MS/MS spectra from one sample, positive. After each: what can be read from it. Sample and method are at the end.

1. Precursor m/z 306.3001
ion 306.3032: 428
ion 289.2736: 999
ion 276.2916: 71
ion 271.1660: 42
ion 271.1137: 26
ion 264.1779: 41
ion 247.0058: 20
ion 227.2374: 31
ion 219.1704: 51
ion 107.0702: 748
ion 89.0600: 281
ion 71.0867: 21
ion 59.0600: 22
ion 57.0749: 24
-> C17H40NO3+; most likely C17H36O3 as [M+NH4]+. No structure assigned. It comes off at 2.4 min.
Candidates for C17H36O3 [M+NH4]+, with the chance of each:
- 2-(2-tridecoxyethoxy)ethanol, CCCCCCCCCCCCCOCCOCCO 0.44
- 2-[2-(11-methyldodecoxy)ethoxy]ethanol, CC(C)CCCCCCCCCCOCCOCCO 0.03
- other 0.53
Peak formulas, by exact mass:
- 107.0702 C4H11O3+
- 289.2736 C17H37O3+
- 306.3032 C17H40NO3+ (precursor)

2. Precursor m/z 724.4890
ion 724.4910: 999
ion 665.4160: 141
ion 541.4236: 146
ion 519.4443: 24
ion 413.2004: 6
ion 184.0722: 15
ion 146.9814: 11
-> C38H72NNaO8P+; most likely C38H72NO8P as [M+Na]+. No structure assigned. It comes off at 5.1 min.
Peak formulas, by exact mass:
- 146.9814 C2H5NaO4P+
- 665.4160 C35H63NaO8P+
- 724.4910 C38H72NNaO8P+ (precursor)

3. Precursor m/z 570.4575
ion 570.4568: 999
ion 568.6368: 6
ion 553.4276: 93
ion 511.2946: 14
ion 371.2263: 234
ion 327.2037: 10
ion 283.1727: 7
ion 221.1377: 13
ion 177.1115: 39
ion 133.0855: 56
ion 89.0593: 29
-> C29H64NO9+; most likely C29H60O9 as [M+NH4]+. No structure assigned. It comes off at 2.1 min.
Candidates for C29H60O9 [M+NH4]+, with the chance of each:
- CCCCCCCCCCCC(C)OCCOCCOCCOCCOCCOCCOCCOCCO 0.23
- CCCCCCCCCCCCCOCCOCCOCCOCCOCCOCCOCCOCCO 0.06
- CCCCCCC(CCCCCC)OCCOCCOCCOCCOCCOCCOCCOCCO (in silico) 0.03
- other 0.68
Peak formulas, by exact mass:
- 89.0593 C4H9O2+
- 133.0855 C6H13O3+
- 177.1115 C8H17O4+
- 221.1377 C10H21O5+
- 371.2263 C16H35O9+
- 553.4276 C29H61O9+
- 570.4568 C29H64NO9+ (precursor)

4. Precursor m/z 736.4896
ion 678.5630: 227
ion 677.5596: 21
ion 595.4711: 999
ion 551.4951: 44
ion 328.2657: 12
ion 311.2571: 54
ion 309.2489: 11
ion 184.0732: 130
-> Ion formula C41H71NO8P+; adduct and structure open. Likely class: Glycerophospholipids. It comes off at 5.4 min.
Peak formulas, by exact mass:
- 184.0732 C5H15NO4P+
- 311.2571 C19H35O3+
- 595.4711 C39H63O4+

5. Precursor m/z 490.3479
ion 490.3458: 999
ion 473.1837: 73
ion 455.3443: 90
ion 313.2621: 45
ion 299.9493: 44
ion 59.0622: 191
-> Unknown. It comes off at 1.9 min.

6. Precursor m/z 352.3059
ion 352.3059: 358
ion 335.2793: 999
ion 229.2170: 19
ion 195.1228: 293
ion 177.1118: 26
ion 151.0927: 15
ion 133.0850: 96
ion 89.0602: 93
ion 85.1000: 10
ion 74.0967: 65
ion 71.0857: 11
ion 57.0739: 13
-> C18H42NO5+; most likely C18H38O5 as [M+NH4]+. No structure assigned. It comes off at 1.2 min.
Candidates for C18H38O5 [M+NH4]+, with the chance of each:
- 2-[2-[2-(2-decoxyethoxy)ethoxy]ethoxy]ethanol, CCCCCCCCCCOCCOCCOCCOCCO 0.49
- 2-[2-[2-[2-(8-methylnonoxy)ethoxy]ethoxy]ethoxy]ethanol, CC(C)CCCCCCCOCCOCCOCCOCCO 0.04
- other 0.47
Peak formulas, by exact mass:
- 195.1228 C8H19O5+
- 335.2793 C18H39O5+
- 352.3059 C18H42NO5+ (precursor)

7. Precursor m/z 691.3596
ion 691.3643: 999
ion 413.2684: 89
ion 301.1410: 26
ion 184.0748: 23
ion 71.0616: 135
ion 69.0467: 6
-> No annotation. It comes off at 4.7 min.

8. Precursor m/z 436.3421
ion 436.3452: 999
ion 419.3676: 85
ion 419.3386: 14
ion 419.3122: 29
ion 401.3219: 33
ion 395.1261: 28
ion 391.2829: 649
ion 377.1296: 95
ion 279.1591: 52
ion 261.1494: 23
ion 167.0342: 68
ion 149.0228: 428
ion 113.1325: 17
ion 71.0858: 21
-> C26H46NO4+; most likely C26H42O4 as [M+NH4]+. No structure assigned. Likely class: Benzene and substituted derivatives. It comes off at 3.4 min.
Peak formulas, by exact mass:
- 149.0228 C8H5O3+
- 167.0342 C8H7O4+
- 279.1591 C16H23O4+
- 391.2829 C24H39O4+
- 436.3452 C26H46NO4+ (precursor)

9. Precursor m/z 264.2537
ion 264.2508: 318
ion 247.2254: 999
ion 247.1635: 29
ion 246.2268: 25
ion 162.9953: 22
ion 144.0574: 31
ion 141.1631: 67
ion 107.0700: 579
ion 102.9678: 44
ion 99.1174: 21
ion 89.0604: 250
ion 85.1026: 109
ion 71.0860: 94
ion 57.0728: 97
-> C14H34NO3+; most likely C14H30O3 as [M+NH4]+. No structure assigned. It comes off at 1.3 min.
Candidates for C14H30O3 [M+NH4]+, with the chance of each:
- 2-(2-decoxyethoxy)ethanol, CCCCCCCCCCOCCOCCO 0.42
- 2-[2-(8-methylnonoxy)ethoxy]ethanol, CC(C)CCCCCCCOCCOCCO 0.05
- 2-[2-(3-methylnonoxy)ethoxy]ethanol, CCCCCCC(C)CCOCCOCCO 0.04
- 2-[2-(7-methylnonoxy)ethoxy]ethanol, CCC(C)CCCCCCOCCOCCO 0.03
- other 0.46
Peak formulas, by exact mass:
- 71.0860 C5H11+
- 107.0700 C4H11O3+
- 141.1631 C10H21+
- 247.2254 C14H31O3+
- 264.2508 C14H34NO3+ (precursor)

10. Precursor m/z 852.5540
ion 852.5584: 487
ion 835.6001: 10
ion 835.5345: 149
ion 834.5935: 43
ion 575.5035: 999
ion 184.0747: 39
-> [M+NH4]+ of PI 34:2, C43H79O13P (rule-based lipid annotation). Sum composition; the individual chains are not resolved. It comes off at 5.3 min.
Peak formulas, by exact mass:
- 575.5035 C37H67O4+
- 835.5345 C43H80O13P+
- 852.5584 C43H83NO13P+ (precursor)

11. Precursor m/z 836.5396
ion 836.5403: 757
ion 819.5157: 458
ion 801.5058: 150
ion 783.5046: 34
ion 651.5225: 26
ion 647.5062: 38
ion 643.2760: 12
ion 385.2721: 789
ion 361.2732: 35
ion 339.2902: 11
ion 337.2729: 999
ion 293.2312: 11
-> C46H79NO10P+; most likely C46H75O10P as [M+NH4]+. No structure assigned. It comes off at 4.8 min.
Peak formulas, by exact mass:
- 337.2729 C21H37O3+
- 801.5058 C46H74O9P+
- 819.5157 C46H76O10P+
- 836.5403 C46H79NO10P+ (precursor)

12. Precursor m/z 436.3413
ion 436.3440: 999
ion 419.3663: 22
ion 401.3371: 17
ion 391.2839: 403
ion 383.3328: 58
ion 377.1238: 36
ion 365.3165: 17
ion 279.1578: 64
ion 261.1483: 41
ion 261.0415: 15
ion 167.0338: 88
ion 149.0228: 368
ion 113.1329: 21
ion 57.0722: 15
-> C26H46NO4+; most likely C26H42O4 as [M+NH4]+. No structure assigned. It comes off at 3.9 min.
Peak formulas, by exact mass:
- 113.1329 C8H17+
- 149.0228 C8H5O3+
- 167.0338 C8H7O4+
- 279.1578 C16H23O4+
- 391.2839 C24H39O4+
- 436.3440 C26H46NO4+ (precursor)

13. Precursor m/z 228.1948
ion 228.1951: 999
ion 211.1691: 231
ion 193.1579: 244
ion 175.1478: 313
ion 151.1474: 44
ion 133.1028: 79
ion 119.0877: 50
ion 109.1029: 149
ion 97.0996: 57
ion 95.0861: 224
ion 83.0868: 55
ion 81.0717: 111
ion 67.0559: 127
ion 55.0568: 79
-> Ion formula C13H26NO2+; adduct and structure open. It comes off at 3.2 min.
Peak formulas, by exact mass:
- 95.0861 C7H11+
- 151.1474 C11H19+
- 175.1478 C13H19+
- 193.1579 C13H21O+
- 211.1691 C13H23O2+
- 228.1951 C13H26NO2+ (precursor)

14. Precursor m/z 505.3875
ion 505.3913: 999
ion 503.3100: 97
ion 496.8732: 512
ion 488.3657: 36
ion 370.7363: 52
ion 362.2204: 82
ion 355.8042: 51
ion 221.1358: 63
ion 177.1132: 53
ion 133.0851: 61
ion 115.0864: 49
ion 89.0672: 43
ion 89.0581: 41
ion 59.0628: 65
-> Not annotated. It comes off at 3.7 min.

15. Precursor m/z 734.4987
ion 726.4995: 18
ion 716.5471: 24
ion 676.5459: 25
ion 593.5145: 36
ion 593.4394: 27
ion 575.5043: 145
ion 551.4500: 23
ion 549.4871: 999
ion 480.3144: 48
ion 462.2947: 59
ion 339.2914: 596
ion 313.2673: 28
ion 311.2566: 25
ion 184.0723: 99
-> Fragments are those of a phosphatidylserine. Mass fits PS 32:1, C38H72NO10P, as [M+H]+. Only the total of carbons and double bonds is known. It comes off at 5.3 min.
Peak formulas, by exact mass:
- 462.2947 C23H45NO6P+
- 549.4871 C35H65O4+
- 575.5043 C37H67O4+

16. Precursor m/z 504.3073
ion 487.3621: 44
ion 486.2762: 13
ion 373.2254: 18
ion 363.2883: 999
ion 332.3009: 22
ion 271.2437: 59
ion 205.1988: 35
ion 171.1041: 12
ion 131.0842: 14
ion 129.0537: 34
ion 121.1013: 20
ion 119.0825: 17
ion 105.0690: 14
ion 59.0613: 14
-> [M+H]+ of LPE 20:3, C25H46NO7P (rule-based lipid annotation). Double-bond position and branching are not determined. It comes off at 1.7 min.
Peak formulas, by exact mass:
- 271.2437 C20H31+
- 363.2883 C23H39O3+

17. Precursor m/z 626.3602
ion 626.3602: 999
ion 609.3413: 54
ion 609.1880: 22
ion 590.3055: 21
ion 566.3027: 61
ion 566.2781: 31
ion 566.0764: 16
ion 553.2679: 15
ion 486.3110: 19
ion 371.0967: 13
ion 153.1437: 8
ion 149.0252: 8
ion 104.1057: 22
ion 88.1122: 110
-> Unassigned. It comes off at 3.0 min.

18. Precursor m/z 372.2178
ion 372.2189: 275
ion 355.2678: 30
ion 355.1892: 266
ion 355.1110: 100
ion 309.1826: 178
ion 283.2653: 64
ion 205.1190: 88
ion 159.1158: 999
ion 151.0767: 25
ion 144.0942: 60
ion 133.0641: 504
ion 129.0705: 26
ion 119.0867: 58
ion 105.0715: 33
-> C22H30NO4+; most likely C22H26O4 as [M+NH4]+. No structure assigned. It comes off at 1.6 min.
Peak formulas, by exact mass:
- 133.0641 C9H9O+
- 159.1158 C12H15+
- 309.1826 C21H25O2+
- 355.1892 C22H27O4+
- 372.2189 C22H30NO4+ (precursor)

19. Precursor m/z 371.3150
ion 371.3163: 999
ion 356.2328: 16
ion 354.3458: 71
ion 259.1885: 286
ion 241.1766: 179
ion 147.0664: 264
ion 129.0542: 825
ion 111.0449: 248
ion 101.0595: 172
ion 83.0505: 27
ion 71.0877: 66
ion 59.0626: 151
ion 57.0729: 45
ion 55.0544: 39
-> Ion formula C22H43O4+; adduct and structure open. Another ion of the same compound would help confirm this. It comes off at 4.2 min.
Peak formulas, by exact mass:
- 55.0544 C4H7+
- 101.0595 C5H9O2+
- 111.0449 C6H7O2+
- 129.0542 C6H9O3+
- 259.1885 C14H27O4+
- 371.3163 C22H43O4+ (precursor)

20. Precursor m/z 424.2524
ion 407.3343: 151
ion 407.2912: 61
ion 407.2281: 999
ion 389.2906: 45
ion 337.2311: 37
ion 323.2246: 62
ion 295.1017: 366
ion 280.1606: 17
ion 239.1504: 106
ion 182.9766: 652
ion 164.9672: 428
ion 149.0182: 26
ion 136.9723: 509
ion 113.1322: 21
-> C20H42NO4S2+; most likely C20H38O4S2 as [M+NH4]+. No structure assigned. It comes off at 4.0 min.
Candidates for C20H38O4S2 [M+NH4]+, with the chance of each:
- CCCCC(CC)COC(=O)CSSCC(=O)OCC(CC)CCCC 0.29
- CC(C)CCCCCOC(=O)CSSCC(=O)OCCCCCC(C)C 0.14
- octyl 2-[(2-octoxy-2-oxoethyl)disulfanyl]acetate, CCCCCCCCOC(=O)CSSCC(=O)OCCCCCCCC 0.07
- CCCCC(C)CCOC(=O)CSSCC(=O)OCCC(C)CCCC 0.04
- CC(C)CCC(C)COC(=O)CSSCC(=O)OCC(C)CCC(C)C 0.03
- other 0.43
Peak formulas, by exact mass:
- 136.9723 C3H5O2S2+
- 164.9672 C4H5O3S2+
- 295.1017 C12H23O4S2+
- 323.2246 C16H35O4S+
- 407.2281 C20H39O4S2+

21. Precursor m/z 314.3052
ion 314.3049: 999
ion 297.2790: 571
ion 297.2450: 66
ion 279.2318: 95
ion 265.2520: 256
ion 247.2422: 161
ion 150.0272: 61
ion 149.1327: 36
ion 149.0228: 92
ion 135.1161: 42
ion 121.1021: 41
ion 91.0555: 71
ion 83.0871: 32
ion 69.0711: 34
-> Ion formula C19H40NO2+; adduct and structure open. It comes off at 4.9 min.
Peak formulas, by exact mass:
- 121.1021 C9H13+
- 135.1161 C10H15+
- 149.1327 C11H17+
- 247.2422 C18H31+
- 265.2520 C18H33O+
- 297.2790 C19H37O2+
- 314.3049 C19H40NO2+ (precursor)

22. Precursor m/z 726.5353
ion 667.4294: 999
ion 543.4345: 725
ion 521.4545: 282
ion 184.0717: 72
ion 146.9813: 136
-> Unknown. It comes off at 5.3 min.

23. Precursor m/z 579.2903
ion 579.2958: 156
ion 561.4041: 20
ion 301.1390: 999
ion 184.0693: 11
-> Ion formula C32H44NaO8+; adduct and structure open. It comes off at 3.4 min.
Peak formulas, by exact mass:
- 301.1390 C16H22NaO4+
- 579.2958 C32H44NaO8+ (precursor)

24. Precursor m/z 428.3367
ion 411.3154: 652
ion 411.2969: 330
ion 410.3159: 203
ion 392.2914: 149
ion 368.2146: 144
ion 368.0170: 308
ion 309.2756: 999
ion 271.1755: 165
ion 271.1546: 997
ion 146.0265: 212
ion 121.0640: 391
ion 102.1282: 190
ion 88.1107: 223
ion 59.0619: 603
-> Unknown. It comes off at 1.8 min.

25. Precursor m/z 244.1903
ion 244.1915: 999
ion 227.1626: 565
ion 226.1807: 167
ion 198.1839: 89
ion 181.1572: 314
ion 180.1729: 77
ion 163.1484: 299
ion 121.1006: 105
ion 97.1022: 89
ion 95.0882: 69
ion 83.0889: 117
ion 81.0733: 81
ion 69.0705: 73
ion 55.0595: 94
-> Ion formula C13H26NO3+; adduct and structure open. It comes off at 3.3 min.
Candidates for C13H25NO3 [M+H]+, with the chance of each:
- 13-amino-13-oxotridecanoic acid, NC(=O)CCCCCCCCCCCC(=O)O (in silico) 0.11
- other 0.89
Peak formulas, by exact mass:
- 69.0705 C5H9+
- 97.1022 C7H13+
- 121.1006 C9H13+
- 163.1484 C12H19+
- 198.1839 C12H24NO+
- 226.1807 C13H24NO2+
- 227.1626 C13H23O3+
- 244.1915 C13H26NO3+ (precursor)

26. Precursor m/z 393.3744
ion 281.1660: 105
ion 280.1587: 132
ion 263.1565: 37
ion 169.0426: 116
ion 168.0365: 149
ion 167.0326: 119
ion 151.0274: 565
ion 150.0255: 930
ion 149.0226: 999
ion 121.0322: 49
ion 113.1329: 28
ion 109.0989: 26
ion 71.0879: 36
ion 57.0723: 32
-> Not annotated. It comes off at 4.6 min.

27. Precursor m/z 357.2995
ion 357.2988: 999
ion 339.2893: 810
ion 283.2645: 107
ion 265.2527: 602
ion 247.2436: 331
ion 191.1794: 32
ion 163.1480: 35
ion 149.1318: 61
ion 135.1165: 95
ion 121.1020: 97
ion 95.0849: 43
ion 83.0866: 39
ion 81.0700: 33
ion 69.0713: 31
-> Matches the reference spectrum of MG 18:1: C21H40O4, ion [M+H]+. The chain is known only by its carbons and double bonds. It comes off at 2.8 min.
Peak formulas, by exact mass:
- 81.0700 C6H9+
- 95.0849 C7H11+
- 121.1020 C9H13+
- 135.1165 C10H15+
- 149.1318 C11H17+
- 163.1480 C12H19+
- 191.1794 C14H23+
- 265.2527 C18H33O+
- 283.2645 C18H35O2+
- 339.2893 C21H39O3+
- 357.2988 C21H41O4+ (precursor)

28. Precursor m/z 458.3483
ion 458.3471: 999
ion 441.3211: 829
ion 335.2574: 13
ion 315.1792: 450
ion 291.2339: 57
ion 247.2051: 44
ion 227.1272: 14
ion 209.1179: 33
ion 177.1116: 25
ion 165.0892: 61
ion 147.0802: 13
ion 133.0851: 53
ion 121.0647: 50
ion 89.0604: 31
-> C25H48NO6+; most likely C25H44O6 as [M+NH4]+. No structure assigned. It comes off at 1.5 min.
Candidates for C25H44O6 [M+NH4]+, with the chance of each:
- CCCCCCC(C)(C)c1ccc(OCCOCCOCCOCCOCCO)cc1 0.50
- CCCCCCCCCc1ccc(OCCOCCOCCOCCOCCO)cc1 0.06
- CCC(C)CCC(CC)c1ccc(OCCOCCOCCOCCOCCO)cc1 0.04
- CCCCCC(C)(CC)c1ccc(OCCOCCOCCOCCOCCO)cc1 0.04
- other 0.36
Peak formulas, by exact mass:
- 121.0647 C8H9O+
- 247.2051 C17H27O+
- 315.1792 C16H27O6+
- 441.3211 C25H45O6+
- 458.3471 C25H48NO6+ (precursor)

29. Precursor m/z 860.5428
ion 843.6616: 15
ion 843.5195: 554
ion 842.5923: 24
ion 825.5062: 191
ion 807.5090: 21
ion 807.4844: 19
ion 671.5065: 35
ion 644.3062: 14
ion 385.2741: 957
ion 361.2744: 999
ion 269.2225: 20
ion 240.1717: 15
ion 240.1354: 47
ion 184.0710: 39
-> Best ion formula, uncertain: C48H79NO10P+. It comes off at 4.7 min.
Peak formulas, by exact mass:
- 240.1354 C9H23NO4P+
- 361.2744 C23H37O3+
- 385.2741 C25H37O3+
- 825.5062 C48H74O9P+
- 843.5195 C48H76O10P+

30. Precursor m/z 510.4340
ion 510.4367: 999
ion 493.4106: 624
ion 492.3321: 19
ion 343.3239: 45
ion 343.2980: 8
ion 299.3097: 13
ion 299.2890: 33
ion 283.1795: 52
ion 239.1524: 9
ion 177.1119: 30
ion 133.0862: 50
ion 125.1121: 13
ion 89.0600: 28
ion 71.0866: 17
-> C27H60NO7+; most likely C27H56O7 as [M+NH4]+. No structure assigned. It comes off at 3.0 min.
Candidates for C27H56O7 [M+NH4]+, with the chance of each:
- CCCCCCCCCCCCCCCOCCOCCOCCOCCOCCOCCO 0.51
- other 0.49
Peak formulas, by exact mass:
- 493.4106 C27H57O7+
- 510.4367 C27H60NO7+ (precursor)

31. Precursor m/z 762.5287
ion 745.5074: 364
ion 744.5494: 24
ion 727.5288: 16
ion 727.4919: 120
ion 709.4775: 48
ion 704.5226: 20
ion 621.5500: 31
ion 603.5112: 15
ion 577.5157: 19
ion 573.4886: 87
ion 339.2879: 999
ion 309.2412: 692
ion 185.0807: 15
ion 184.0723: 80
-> C40H77NO10P+; most likely C40H73O10P as [M+NH4]+. No structure assigned. It comes off at 4.9 min.
Peak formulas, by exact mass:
- 184.0723 C5H15NO4P+
- 309.2412 C19H33O3+
- 339.2879 C21H39O3+
- 573.4886 C37H65O4+
- 709.4775 C40H70O8P+
- 727.4919 C40H72O9P+

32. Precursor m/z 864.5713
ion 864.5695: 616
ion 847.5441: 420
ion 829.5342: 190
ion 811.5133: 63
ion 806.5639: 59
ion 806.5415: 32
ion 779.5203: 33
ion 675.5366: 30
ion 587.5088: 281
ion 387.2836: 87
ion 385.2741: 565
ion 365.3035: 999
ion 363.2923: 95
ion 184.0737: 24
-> Ion formula C48H83NO10P+; adduct and structure open. Likely class: Glycerophospholipids. It comes off at 5.4 min.
Peak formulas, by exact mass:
- 365.3035 C23H41O3+
- 385.2741 C25H37O3+
- 806.5639 C46H81NO8P+
- 829.5342 C48H78O9P+
- 847.5441 C48H80O10P+
- 864.5695 C48H83NO10P+ (precursor)

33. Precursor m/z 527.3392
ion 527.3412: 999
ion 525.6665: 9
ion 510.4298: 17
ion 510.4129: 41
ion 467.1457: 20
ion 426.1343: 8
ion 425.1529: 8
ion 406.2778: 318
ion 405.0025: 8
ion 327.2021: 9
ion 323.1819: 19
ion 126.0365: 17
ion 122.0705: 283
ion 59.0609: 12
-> C30H47N4O2S+; most likely C30H47N4O2S as [M]+. No structure assigned. Likely class: Diazines. It comes off at 1.5 min.
Candidates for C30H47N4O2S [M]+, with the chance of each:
- CCCCCC=CCC=CCCCCCCCC(=O)OCCc1sc[n+](Cc2cnc(C)nc2N)c1C (in silico) 0.13
- CCCCCC=CCC=CCCCCCCCC(=O)Nc1nc(C)ncc1C[n+]1csc(CCO)c1C (in silico) 0.06
- other 0.81
Peak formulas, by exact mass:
- 122.0705 C6H8N3+
- 126.0365 C6H8NS+
- 323.1819 C22H27S+
- 406.2778 C24H40NO2S+
- 527.3412 C30H47N4O2S+ (precursor)

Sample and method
Organism: Homo sapiens
Sample metadata: method: positive mode QTOF; genotype: TM6SF2 E167K overexpression; treatment: BSA-oleic acid; strain: HuH-7_Lok; time: 24 hours; dose: 200 uM; medium: delipidated serum DMEM; material: cells
Data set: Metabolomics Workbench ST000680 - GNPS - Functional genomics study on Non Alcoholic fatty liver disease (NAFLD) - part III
